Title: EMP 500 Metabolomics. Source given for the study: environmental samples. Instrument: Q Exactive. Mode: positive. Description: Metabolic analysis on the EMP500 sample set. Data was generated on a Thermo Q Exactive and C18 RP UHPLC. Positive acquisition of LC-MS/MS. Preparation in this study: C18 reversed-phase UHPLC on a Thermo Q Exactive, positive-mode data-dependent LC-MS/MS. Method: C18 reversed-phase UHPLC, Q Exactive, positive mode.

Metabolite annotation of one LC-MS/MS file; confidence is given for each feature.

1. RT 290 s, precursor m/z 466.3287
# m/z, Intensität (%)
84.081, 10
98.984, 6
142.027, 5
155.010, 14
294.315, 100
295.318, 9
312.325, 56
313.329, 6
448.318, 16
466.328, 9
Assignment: Likely formula C23H48NO6P ([M+H]+, ion C23H49NO6P+). Class: Glycerophospholipids.
Assigned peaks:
84.081 C5H10N+
98.984 H4O4P+
142.027 C2H9NO4P+
155.010 C3H8O5P+
294.315 C20H40N+
312.325 C20H42NO+
448.318 C23H47NO5P+ loss of H2O
466.328 C23H49NO6P+ (precursor)

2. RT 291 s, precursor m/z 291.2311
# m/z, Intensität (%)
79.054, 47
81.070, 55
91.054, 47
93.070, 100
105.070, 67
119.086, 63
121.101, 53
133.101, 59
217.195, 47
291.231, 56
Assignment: Composition C19H31O2+; not identified further.
Assigned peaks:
79.054 C6H7+
81.070 C6H9+
91.054 C7H7+
93.070 C7H9+
105.070 C8H9+
119.086 C9H11+
121.101 C9H13+
133.101 C10H13+
217.195 C16H25+ loss of C3H6O2
291.231 C19H31O2+ (precursor)

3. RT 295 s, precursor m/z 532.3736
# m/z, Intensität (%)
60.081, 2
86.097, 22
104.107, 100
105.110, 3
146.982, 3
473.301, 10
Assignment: LPC O-18:0, C26H56NO6P, [M+Na]+ (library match). Belongs to ether lysophosphatidylcholine.
Assigned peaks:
60.081 C3H10N+
86.097 C5H12N+
104.107 C5H14NO+
146.982 C2H5NaO4P+
473.301 C23H47NaO6P+ loss of C3H9N

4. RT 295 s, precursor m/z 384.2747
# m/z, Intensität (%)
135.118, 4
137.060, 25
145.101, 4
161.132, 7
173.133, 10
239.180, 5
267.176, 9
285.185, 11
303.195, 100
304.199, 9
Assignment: Likely formula C21H34O5 ([M+NH4]+, ion C21H38NO5+).
Assigned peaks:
135.118 C10H15+
137.060 C8H9O2+
145.101 C11H13+
161.132 C12H17+
173.133 C13H17+
239.180 C18H23+
267.176 C19H23O+
285.185 C19H25O2+ loss of C2H13NO3
303.195 C19H27O3+ loss of C2H11NO2

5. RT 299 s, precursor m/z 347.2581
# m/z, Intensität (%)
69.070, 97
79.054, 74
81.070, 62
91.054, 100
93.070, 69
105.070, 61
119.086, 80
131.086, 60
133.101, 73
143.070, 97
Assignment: Composition C22H35O3+; not identified further.
Assigned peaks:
69.070 C5H9+
79.054 C6H7+
81.070 C6H9+
91.054 C7H7+
93.070 C7H9+
105.070 C8H9+
119.086 C9H11+
131.086 C10H11+
133.101 C10H13+
143.070 C7H11O3+

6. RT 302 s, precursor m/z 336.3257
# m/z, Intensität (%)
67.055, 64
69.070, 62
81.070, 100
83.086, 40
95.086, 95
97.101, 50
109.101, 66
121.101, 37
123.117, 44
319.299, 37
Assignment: Composition C22H42NO+; not identified further.
Assigned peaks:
67.055 C5H7+
69.070 C5H9+
81.070 C6H9+
83.086 C6H11+
95.086 C7H11+
97.101 C7H13+
109.101 C8H13+
121.101 C9H13+
123.117 C9H15+
319.299 C22H39O+ loss of NH3

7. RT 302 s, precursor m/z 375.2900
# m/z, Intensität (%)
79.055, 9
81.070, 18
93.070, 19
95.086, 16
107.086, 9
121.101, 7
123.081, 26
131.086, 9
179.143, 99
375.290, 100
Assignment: Composition C24H39O3+; not identified further.
Assigned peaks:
79.055 C6H7+
81.070 C6H9+
93.070 C7H9+
95.086 C7H11+
107.086 C8H11+
121.101 C9H13+
123.081 C8H11O+
131.086 C10H11+
179.143 C12H19O+
375.290 C24H39O3+ (precursor)

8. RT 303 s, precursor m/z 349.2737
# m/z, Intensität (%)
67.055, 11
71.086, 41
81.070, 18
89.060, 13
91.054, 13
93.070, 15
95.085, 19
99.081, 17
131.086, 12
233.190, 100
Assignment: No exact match. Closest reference: FA 18:3;O ([M+H]+ 295.2268), shifted by +54.0470 (+C4H6). Ion C22H37O3+, neutral C22H36O3. Treat the relationship as a lead only.
Assigned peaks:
67.055 C5H7+
71.086 C5H11+
81.070 C6H9+
91.054 C7H7+
93.070 C7H9+
95.085 C7H11+
99.081 C6H11O+
131.086 C10H11+
233.190 C16H25O+

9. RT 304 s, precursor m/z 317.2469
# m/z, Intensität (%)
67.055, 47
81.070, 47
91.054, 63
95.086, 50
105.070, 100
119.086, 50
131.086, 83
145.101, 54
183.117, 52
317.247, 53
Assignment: Composition C21H33O2+; not identified further.
Assigned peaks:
67.055 C5H7+
81.070 C6H9+
91.054 C7H7+
95.086 C7H11+
105.070 C8H9+
119.086 C9H11+
131.086 C10H11+
145.101 C11H13+
317.247 C21H33O2+ (precursor)

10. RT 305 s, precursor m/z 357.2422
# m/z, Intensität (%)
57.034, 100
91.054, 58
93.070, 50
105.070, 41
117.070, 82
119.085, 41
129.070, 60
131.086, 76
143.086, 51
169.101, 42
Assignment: Composition C23H33O3+; not identified further.
Assigned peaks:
57.034 C3H5O+
91.054 C7H7+
93.070 C7H9+
105.070 C8H9+
117.070 C9H9+
119.085 C9H11+
129.070 C10H9+
131.086 C10H11+
143.086 C11H11+
169.101 C13H13+

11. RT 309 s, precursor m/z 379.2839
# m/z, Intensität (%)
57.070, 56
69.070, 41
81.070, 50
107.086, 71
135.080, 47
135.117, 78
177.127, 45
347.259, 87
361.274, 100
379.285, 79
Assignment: Composition C23H39O4+; not identified further.
Assigned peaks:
57.070 C4H9+
69.070 C5H9+
81.070 C6H9+
107.086 C8H11+
135.080 C9H11O+
135.117 C10H15+
177.127 C12H17O+
347.259 C22H35O3+ loss of CH4O
361.274 C23H37O3+ loss of H2O
379.285 C23H39O4+ (precursor)

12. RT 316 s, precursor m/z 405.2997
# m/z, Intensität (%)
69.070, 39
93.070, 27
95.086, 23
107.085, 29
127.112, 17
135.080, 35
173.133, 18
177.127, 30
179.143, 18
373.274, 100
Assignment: Composition C25H41O4+; not identified further.
Assigned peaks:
69.070 C5H9+
93.070 C7H9+
95.086 C7H11+
107.085 C8H11+
127.112 C8H15O+
135.080 C9H11O+
173.133 C13H17+
177.127 C12H17O+
179.143 C12H19O+
373.274 C24H37O3+ loss of CH4O

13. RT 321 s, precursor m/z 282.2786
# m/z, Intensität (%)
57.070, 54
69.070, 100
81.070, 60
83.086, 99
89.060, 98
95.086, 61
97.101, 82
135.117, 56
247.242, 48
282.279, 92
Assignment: Composition C18H36NO+; not identified further. Class: Fatty Acyls.
Assigned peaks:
57.070 C4H9+
69.070 C5H9+
81.070 C6H9+
83.086 C6H11+
95.086 C7H11+
97.101 C7H13+
135.117 C10H15+
247.242 C18H31+ loss of H2O + NH3
282.279 C18H36NO+ (precursor)

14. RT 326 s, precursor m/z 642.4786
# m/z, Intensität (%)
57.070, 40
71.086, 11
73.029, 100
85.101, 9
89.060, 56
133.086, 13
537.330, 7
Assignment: Likely formula C32H64O11 ([M+NH4]+, ion C32H68NO11+).
Assigned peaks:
57.070 C4H9+
71.086 C5H11+
73.029 C3H5O2+
85.101 C6H13+
89.060 C4H9O2+
133.086 C6H13O3+
Structure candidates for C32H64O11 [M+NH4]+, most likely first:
5% CCCCCCCCCCCCCOCCOCCOCCOCCOCCOCCOCCOCCOCCOC=O (in silico)
4% CCCCCCCCCCCCCC(=O)OCCOCCOCCOCCOCCOCCOCCOCCOCCO
4% CCCCCCCCCCCCOCCOCCOCCOCCOCCOCCOCCOCCOCCOC(C)=O
87% other

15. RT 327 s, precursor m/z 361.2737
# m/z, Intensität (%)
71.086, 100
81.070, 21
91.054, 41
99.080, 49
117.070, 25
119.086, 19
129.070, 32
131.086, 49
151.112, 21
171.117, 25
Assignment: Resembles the [M+H]+ spectrum of Stenbolone acetate (CC(=O)OC1CCC2C3CCC4CC(=O)C(C)=CC4(C)C3CCC12C, m/z 345.2424); the precursor differs by +CH4. That gives C23H36O3 ([M+H]+). The formula is firmer than the structure.
Assigned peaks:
71.086 C5H11+
81.070 C6H9+
91.054 C7H7+
99.080 C6H11O+
117.070 C9H9+
119.086 C9H11+
129.070 C10H9+
131.086 C10H11+
151.112 C10H15O+
171.117 C13H15+

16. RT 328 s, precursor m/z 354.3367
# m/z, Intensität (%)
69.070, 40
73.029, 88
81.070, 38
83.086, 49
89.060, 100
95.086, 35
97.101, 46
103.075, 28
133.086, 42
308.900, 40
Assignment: Composition C22H44NO2+; not identified further.
Assigned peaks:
69.070 C5H9+
73.029 C3H5O2+
81.070 C6H9+
83.086 C6H11+
95.086 C7H11+
97.101 C7H13+
103.075 C5H11O2+

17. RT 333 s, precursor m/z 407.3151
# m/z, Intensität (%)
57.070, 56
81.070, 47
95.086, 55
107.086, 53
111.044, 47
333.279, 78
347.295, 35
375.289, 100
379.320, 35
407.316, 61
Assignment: Best ion formula, uncertain: C25H43O4+.
Assigned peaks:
57.070 C4H9+
81.070 C6H9+
95.086 C7H11+
107.086 C8H11+
111.044 C6H7O2+
333.279 C22H37O2+ loss of C3H6O2
347.295 C23H39O2+ loss of C2H4O2
375.289 C24H39O3+ loss of CH4O
379.320 C24H43O3+ loss of CO
407.316 C25H43O4+ (precursor)

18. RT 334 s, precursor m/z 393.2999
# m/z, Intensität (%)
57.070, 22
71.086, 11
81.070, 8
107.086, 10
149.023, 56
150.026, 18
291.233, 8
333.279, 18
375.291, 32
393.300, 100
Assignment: Composition C24H41O4+; not identified further.
Assigned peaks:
57.070 C4H9+
71.086 C5H11+
81.070 C6H9+
107.086 C8H11+
149.023 C8H5O3+
291.233 C19H31O2+
333.279 C22H37O2+ loss of C2H4O2
375.291 C24H39O3+ loss of H2O
393.300 C24H41O4+ (precursor)

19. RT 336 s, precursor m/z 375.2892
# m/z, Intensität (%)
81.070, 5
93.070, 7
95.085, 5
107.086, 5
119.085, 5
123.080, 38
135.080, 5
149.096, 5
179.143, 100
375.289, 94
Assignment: Composition C24H39O3+; not identified further. May be an in-source fragment of 17.
Assigned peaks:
81.070 C6H9+
93.070 C7H9+
95.085 C7H11+
107.086 C8H11+
119.085 C9H11+
123.080 C8H11O+
135.080 C9H11O+
149.096 C10H13O+
179.143 C12H19O+
375.289 C24H39O3+ (precursor)

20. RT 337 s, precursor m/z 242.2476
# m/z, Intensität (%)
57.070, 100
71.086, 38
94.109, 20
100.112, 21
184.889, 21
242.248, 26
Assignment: Composition C15H32NO+; not identified further.
Assigned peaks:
57.070 C4H9+
71.086 C5H11+
100.112 C6H14N+
242.248 C15H32NO+ (precursor)
Structure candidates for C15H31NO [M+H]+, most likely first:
28% octapinol, CCCC(CCC)CC1CCN(CCO)CC1
11% N-tridecylacetamide, CCCCCCCCCCCCCNC(C)=O
61% other

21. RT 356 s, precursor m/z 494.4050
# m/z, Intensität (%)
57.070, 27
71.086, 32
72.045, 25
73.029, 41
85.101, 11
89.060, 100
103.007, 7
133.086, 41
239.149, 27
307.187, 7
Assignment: Composition C26H56NO7+; not identified further. Class: Carboxylic acids and derivatives.
Assigned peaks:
57.070 C4H9+
71.086 C5H11+
73.029 C3H5O2+
85.101 C6H13+
239.149 C10H23O6+

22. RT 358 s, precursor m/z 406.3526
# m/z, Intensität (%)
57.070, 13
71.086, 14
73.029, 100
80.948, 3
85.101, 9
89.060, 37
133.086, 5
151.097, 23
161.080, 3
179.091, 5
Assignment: Likely formula C22H44O5 ([M+NH4]+, ion C22H48NO5+).
Assigned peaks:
57.070 C4H9+
71.086 C5H11+
73.029 C3H5O2+
85.101 C6H13+
151.097 C6H15O4+
179.091 C7H15O5+
Structure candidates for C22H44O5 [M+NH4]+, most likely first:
16% CCCCCCCCCCCCCCCOCCOCCOCCOC=O (in silico)
84% other

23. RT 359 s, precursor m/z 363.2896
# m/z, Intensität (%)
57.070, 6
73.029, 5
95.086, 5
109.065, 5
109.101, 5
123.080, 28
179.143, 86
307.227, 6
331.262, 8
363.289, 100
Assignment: Composition C23H39O3+; not identified further.
Assigned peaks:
57.070 C4H9+
73.029 C3H5O2+
95.086 C7H11+
109.065 C7H9O+
109.101 C8H13+
123.080 C8H11O+
179.143 C12H19O+
307.227 C19H31O3+ loss of C4H8
331.262 C22H35O2+ loss of CH4O
363.289 C23H39O3+ (precursor)

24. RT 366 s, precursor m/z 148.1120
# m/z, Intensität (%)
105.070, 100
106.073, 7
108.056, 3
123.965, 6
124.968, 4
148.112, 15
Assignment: Composition C10H14N+; not identified further.
Assigned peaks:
105.070 C8H9+ loss of C2H5N
148.112 C10H14N+ (precursor)

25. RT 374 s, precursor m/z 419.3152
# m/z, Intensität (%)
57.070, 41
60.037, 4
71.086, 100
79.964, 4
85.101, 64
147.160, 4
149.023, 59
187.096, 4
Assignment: Best formula C26H42O4 as [M+H]+; not identified further.
Assigned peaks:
57.070 C4H9+
71.086 C5H11+
85.101 C6H13+
149.023 C8H5O3+
187.096 C9H15O4+

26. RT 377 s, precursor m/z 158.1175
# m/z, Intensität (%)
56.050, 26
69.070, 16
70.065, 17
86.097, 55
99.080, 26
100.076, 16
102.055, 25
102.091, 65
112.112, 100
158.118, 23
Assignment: Likely formula C8H15NO2 ([M+H]+, ion C8H16NO2+).
Assigned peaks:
56.050 C3H6N+
69.070 C5H9+ loss of C3H7NO2
70.065 C4H8N+ loss of C4H8O2
86.097 C5H12N+ loss of C3H4O2
99.080 C6H11O+ loss of C2H5NO
100.076 C5H10NO+ loss of C3H6O
102.055 C4H8NO2+ loss of C4H8
102.091 C5H12NO+ loss of C3H4O
112.112 C7H14N+ loss of CH2O2
158.118 C8H16NO2+ (precursor)
Structure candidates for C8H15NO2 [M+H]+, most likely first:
12% 2-(ethenylamino)-4-methylpentanoic acid, C=CNC(CC(C)C)C(=O)O
4% 2-methyl-4-(2-methylpropyl)-1,3-oxazolidin-5-one, CC(C)CC1NC(C)OC1=O
84% other

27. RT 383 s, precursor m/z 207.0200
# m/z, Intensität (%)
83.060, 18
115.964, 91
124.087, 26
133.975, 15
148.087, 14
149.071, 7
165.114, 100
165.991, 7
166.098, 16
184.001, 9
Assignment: Not annotated.

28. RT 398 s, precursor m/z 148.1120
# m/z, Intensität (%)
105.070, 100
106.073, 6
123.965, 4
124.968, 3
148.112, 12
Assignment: Composition C10H14N+; not identified further.
Assigned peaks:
105.070 C8H9+ loss of C2H5N
148.112 C10H14N+ (precursor)

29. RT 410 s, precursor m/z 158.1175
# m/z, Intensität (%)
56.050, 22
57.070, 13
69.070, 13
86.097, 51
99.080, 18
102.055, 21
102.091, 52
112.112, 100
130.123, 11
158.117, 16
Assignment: Likely formula C8H15NO2 ([M+H]+, ion C8H16NO2+).
Assigned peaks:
56.050 C3H6N+
57.070 C4H9+
69.070 C5H9+ loss of C3H7NO2
86.097 C5H12N+ loss of C3H4O2
99.080 C6H11O+ loss of C2H5NO
102.055 C4H8NO2+ loss of C4H8
102.091 C5H12NO+ loss of C3H4O
112.112 C7H14N+ loss of CH2O2
130.123 C7H16NO+ loss of CO
158.117 C8H16NO2+ (precursor)
Structure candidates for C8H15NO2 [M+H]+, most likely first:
12% 2-(ethenylamino)-4-methylpentanoic acid, C=CNC(CC(C)C)C(=O)O
4% 2-methyl-4-(2-methylpropyl)-1,3-oxazolidin-5-one, CC(C)CC1NC(C)OC1=O
84% other
